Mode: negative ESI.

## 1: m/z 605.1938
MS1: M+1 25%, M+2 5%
59.013 <43%> C2H3O2-
71.013 <32%> C3H3O2-
73.029 <8%> C3H5O2-
85.029 <10%> C4H5O2-
87.009 <5%> C3H3O3-
89.024 <47%> C3H5O3-
95.014 <6%> C5H3O2-
99.009 <5%> C4H3O3-
101.024 <40%> C4H5O3-
113.024 <62%> C5H5O3-
119.035 <42%> C4H7O4-
125.024 <8%> C6H5O3-
131.035 <26%> C5H7O4-
143.035 <8%> C6H7O4-
159.030 <14%> C6H7O5-
161.046 <32%> C6H9O5-
179.056 <44%> C6H11O6-
221.067 <100%> C8H13O7-
321.083 <5%> C12H17O10-
323.099 <10%> C12H19O10-
383.120 <73%> C14H23O12-
545.173 <4%>
Interpretation: The ion is C22H37O19-. Observed at 20.5 min.

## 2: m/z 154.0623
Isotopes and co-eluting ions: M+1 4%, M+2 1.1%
67.030 <2%> C3H3N2- (C3H5NO2 lost)
72.009 <5%> C2H2NO2- (C4H6N2 lost)
74.024 <1%>
78.959 <13%>
80.038 <3%> C4H4N2-•
81.046 <4%> C4H5N2- (piece *Cc1cnc[nH]1)
93.046 <28%> C5H5N2- (CH3NO2 lost)
108.057 <4%> C5H6N3- (CH2O2 lost)
109.041 <3%> C5H5N2O- (CH3NO lost)
110.072 <13%> C5H8N3- (CO2 lost)
118.041 <1%> C6H4N3- (2 H2O lost)
136.052 <8%> C6H6N3O- (H2O lost)
137.036 <28%> C6H5N2O2- (NH3 lost)
154.062 <100%> C6H8N3O2- (precursor)
Interpretation: Neutral formula C6H9N3O2 ([M-H]-); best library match histidine, SMILES NC(Cc1cnc[nH]1)C(=O)O. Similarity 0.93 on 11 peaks. Observed at 20.6 min.

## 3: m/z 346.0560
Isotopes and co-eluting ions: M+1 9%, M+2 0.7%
78.959 <100%> O3P-
96.970 <34%> H2O4P-
134.047 <13%> C5H4N5-
138.980 <2%> C2H4O5P-
150.980 <5%> C3H4O5P-
211.002 <3%> C5H8O7P-
346.056 <5%> C10H13N5O7P- (precursor)
Interpretation: Neutral formula C10H14N5O7P ([M-H]-); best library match adenosine 5'-monophosphate, SMILES Nc1ncnc2c1ncn2C1OC(COP(=O)(O)O)C(O)C1O. The spectrum does not separate it from 2'-Deoxyguanosine 5'-monophosphate (Nc1nc(=O)c2ncn(C3CC(O)C(COP(=O)(O)O)O3)c2[nH]1). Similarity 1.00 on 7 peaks. Observed at 20.7 min.

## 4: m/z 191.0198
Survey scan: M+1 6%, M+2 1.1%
57.034 <5%> C3H5O-
85.029 <33%> C4H5O2-
87.009 <48%> C3H3O3-
111.009 <100%> C5H3O3- (CH4O4 lost)
129.019 <8%> C5H5O4- (CH2O3 lost)
173.009 <2%> C6H5O6- (H2O lost)
191.020 <10%> C6H7O7- (precursor)
Interpretation: Level 2: Citric acid | C6H8O7 | [M-H]- | O=C(O)CC(O)(CC(=O)O)C(=O)O. Observed at 20.7 min.

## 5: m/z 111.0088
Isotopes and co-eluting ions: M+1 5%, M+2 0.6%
61.984 <1%>
67.018 <58%> C4H3O- (CO2 lost)
83.050 <2%>
96.013 <1%>
106.072 <2%>
111.009 <100%> C5H3O3- (precursor)
Interpretation: Ion C5H3O3-, likely [M-H]- of C5H4O3; structure open. Observed at 20.9 min.
Structure candidates for C5H4O3 [M-H]-, most likely first: 3-Furoic acid, O=C(O)c1ccoc1 0.34 | 2-Furoic acid, O=C(O)c1ccco1 0.09 | 5-oxo-2H-furan-3-carbaldehyde, O=CC1=CC(=O)OC1 0.04 | not listed 0.53

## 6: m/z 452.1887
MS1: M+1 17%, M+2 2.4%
59.013 <58%> C2H3O2-
71.013 <35%> C3H3O2-
83.014 <3%>
89.024 <38%> C3H5O3-
101.024 <46%> C4H5O3-
113.025 <10%> C5H5O3-
119.035 <18%> C4H7O4-
127.051 <13%> C5H7N2O2-
128.035 <10%> C5H6NO3-
143.083 <41%> C6H11N2O2-
161.093 <4%>
210.125 <8%> C10H16N3O2-
211.109 <2%>
228.136 <23%> C10H18N3O3-
254.115 <36%> C11H16N3O4-
272.125 <13%> C11H18N3O5-
323.146 <100%> C12H23N2O8-
408.199 <3%>
434.179 <38%> C17H28N3O10- (H2O lost)
452.189 <16%> C17H30N3O11- (precursor)
Interpretation: Ion C17H30N3O11-, likely [M-H]- of C17H31N3O11; structure open. Observed at 21.0 min.

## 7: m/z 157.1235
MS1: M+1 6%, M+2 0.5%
59.013 <9%> C2H3O2- (C7H14 lost)
72.917 <1%>
78.959 <1%>
86.940 <1%>
96.970 <2%>
97.066 <2%> C6H9O- (C3H8O lost)
112.922 <2%>
113.061 <3%> C6H9O2- (C3H8 lost)
113.097 <2%> C7H13O- (C2H4O lost)
122.005 <1%>
139.076 <4%>
157.124 <100%> C9H17O2- (precursor)
Interpretation: Ion C9H17O2-, likely [M-H]- of C9H18O2; structure open. Observed at 21.3 min.

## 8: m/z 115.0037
59.013 <7%> C2H3O2- (C2O2 lost)
68.976 <3%>
71.013 <100%> C3H3O2- (CO2 lost)
71.050 <96%>
97.030 <9%>
103.917 <3%>
115.004 <8%> C4H3O4- (precursor)
Interpretation: Ion C4H3O4-, likely [M-H]- of C4H4O4; structure open. Observed at 21.3 min.
Structure candidates for C4H4O4 [M-H]-, most likely first: Fumaric acid, O=C(O)C=CC(=O)O 0.19 | 3-hydroxy-4-oxobut-2-enoic acid, O=CC(O)=CC(=O)O 0.05 | O=CC=C(O)C(=O)O (in silico) 0.05 | not listed 0.71

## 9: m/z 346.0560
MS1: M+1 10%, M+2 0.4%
78.959 <100%> O3P-
96.970 <33%> H2O4P-
134.047 <15%> C5H4N5-
138.980 <2%> C2H4O5P-
150.980 <5%> C3H4O5P-
211.002 <4%> C5H8O7P-
346.056 <6%> C10H13N5O7P- (precursor)
Interpretation: Neutral formula C10H14N5O7P ([M-H]-); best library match adenosine 5'-monophosphate, SMILES C1(O)C(COP(=O)(O)O)OC(n2cnc3c(N)ncnc32)C1O. The isomer 2'-Deoxyguanosine 5'-monophosphate (Nc1nc(=O)c2ncn(C3CC(O)C(COP(=O)(O)O)O3)c2[nH]1) fits about as well. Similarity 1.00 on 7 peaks. Observed at 21.4 min.

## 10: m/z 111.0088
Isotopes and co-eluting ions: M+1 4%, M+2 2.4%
51.075 <2%>
51.945 <2%>
67.018 <44%> C4H3O- (CO2 lost)
78.959 <4%>
85.029 <4%>
111.009 <100%> C5H3O3- (precursor)
Interpretation: Ion C5H3O3-, likely [M-H]- of C5H4O3; structure open. Observed at 21.8 min.
Structure candidates for C5H4O3 [M-H]-, most likely first: Citraconic anhydride, CC1=CC(=O)OC1=O 0.09 | C=C1C=C(O)C(=O)O1 (in silico) 0.05 | not listed 0.86

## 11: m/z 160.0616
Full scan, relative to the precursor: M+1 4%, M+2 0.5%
59.013 <100%> C2H3O2-
100.040 <12%> C4H6NO2- (C2H4O2 lost)
Interpretation: The ion is C6H10NO4-. Observed at 21.9 min.

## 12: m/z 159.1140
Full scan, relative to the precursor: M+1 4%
59.013 <29%> C2H3O2-
83.050 <2%> C5H7O- (C2H8N2O lost)
97.066 <3%> C6H9O- (CH6N2O lost)
113.097 <1%>
114.920 <1%>
115.076 <2%> C6H11O2- (CH4N2 lost)
116.928 <1%>
159.114 <100%> C7H15N2O2- (precursor)
Interpretation: Ion C7H15N2O2-, likely [M-H]- of C7H16N2O2; structure open. Observed at 22.2 min.

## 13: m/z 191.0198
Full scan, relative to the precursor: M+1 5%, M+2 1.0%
57.034 <4%> C3H5O-
85.029 <32%> C4H5O2-
87.009 <47%> C3H3O3-
111.009 <100%> C5H3O3- (CH4O4 lost)
129.019 <7%> C5H5O4- (CH2O3 lost)
191.020 <10%> C6H7O7- (precursor)
Interpretation: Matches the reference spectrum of Citric acid. Formula C6H8O7, ion [M-H]-, structure C(O)(CC(=O)O)(CC(=O)O)C(=O)O. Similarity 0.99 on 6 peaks. Observed at 22.4 min.

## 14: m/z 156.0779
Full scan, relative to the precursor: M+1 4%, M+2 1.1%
56.927 <3%>
59.002 <4%>
110.072 <4%> C5H8N3- (CH2O2 lost)
114.056 <76%> C5H8NO2- (CH2N2 lost)
156.078 <100%> C6H10N3O2- (precursor)
Interpretation: The ion is C6H10N3O2-. Observed at 22.4 min.

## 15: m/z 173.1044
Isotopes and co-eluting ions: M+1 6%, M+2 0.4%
131.083 <100%> C5H11N2O2- (CH2N2 lost)
154.948 <3%>
156.078 <5%> C6H10N3O2- (NH3 lost)
173.104 <8%> C6H13N4O2- (precursor)
Interpretation: C6H14N4O2, seen as [M-H]-; assigned to Arginine, NC(N)=NCCCC(N)C(=O)O. Observed at 22.4 min.
Structure candidates for C6H14N4O2 [M-H]-, most likely first: Arginine, NC(N)=NCCCC(N)C(=O)O 0.92 | not listed 0.08

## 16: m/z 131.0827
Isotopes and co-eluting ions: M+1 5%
83.061 <2%> C4H7N2- (CH4O2 lost)
85.077 <1%> C4H9N2- (CH2O2 lost)
87.045 <1%> C4H7O2- (CH4N2 lost)
131.083 <100%> C5H11N2O2- (precursor)
Interpretation: The ion is C5H11N2O2-. Observed at 22.4 min.

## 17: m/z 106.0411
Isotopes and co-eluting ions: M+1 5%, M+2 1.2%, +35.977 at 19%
54.047 <1%>
64.019 <9%> C4H2N- (CH2N2 lost)
64.066 <1%>
65.014 <11%> C3HN2- (C2H3N lost)
88.958 <1%>
106.041 <100%> C5H4N3- (precursor)
Interpretation: Ion C5H4N3-, likely [M-H]- of C5H5N3; structure open. Observed at 22.5 min.
Structure candidates for C5H5N3 [M-H]-, most likely first: 5H-imidazo[1,2-b]pyrazole, c1cn2[nH]ccc2n1 0.12 | not listed 0.88

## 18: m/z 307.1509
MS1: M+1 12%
101.024 <4%>
145.098 <100%> C6H13N2O2-
187.109 <3%>
202.950 <4%>
217.119 <4%>
Interpretation: The ion is C12H23N2O7-. Likely class: Carboxylic acids and derivatives. Observed at 22.5 min.

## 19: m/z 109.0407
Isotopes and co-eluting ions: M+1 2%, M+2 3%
50.003 <6%> C3N- (C2H5NO lost)
58.029 <10%>
65.014 <5%> C3HN2- (C2H4O lost)
67.030 <100%> C3H3N2- (C2H2O lost)
68.014 <8%> C3H2NO- (C2H3N lost)
79.030 <18%> C4H3N2- (CH2O lost)
82.030 <31%> C4H4NO- (HCN lost)
109.041 <77%> C5H5N2O- (precursor)
Interpretation: Ion C5H5N2O-, likely [M-H]- of C5H6N2O; structure open. Observed at 22.9 min.
Structure candidates for C5H6N2O [M-H]-, most likely first: N-[(Z)-2-cyanoethenyl]acetamide, CC(=O)NC=CC#N 0.50 | N-(1-cyanoethenyl)acetamide, C=C(C#N)NC(C)=O 0.12 | 1-Acetylimidazole, CC(=O)n1ccnc1 0.04 | not listed 0.34

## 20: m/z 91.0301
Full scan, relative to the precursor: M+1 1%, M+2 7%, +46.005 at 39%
50.003 <28%> C3N- (C2H3N lost)
64.006 <3%>
64.019 <10%> C4H2N- (HCN lost)
69.918 <2%>
91.030 <100%> C5H3N2- (precursor)
Interpretation: Ion C5H3N2-, likely [M-H]- of C5H4N2; structure open. Observed at 23.1 min.
Structure candidates for C5H4N2 [M-H]-, most likely first: Pyrrole-2-carbonitrile, N#Cc1ccc[nH]1 0.31 | 1H-pyrrole-3-carbonitrile, N#Cc1cc[nH]c1 0.06 | not listed 0.63

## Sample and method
Species: Mus musculus
Acquired on: Thermo Exactive Plus Orbitrap
Material: bone marrow-derived macrophages
Time: 9 h
Treatment: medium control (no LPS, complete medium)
Method: HILIC, negative mode
Genotype: wild type
Sample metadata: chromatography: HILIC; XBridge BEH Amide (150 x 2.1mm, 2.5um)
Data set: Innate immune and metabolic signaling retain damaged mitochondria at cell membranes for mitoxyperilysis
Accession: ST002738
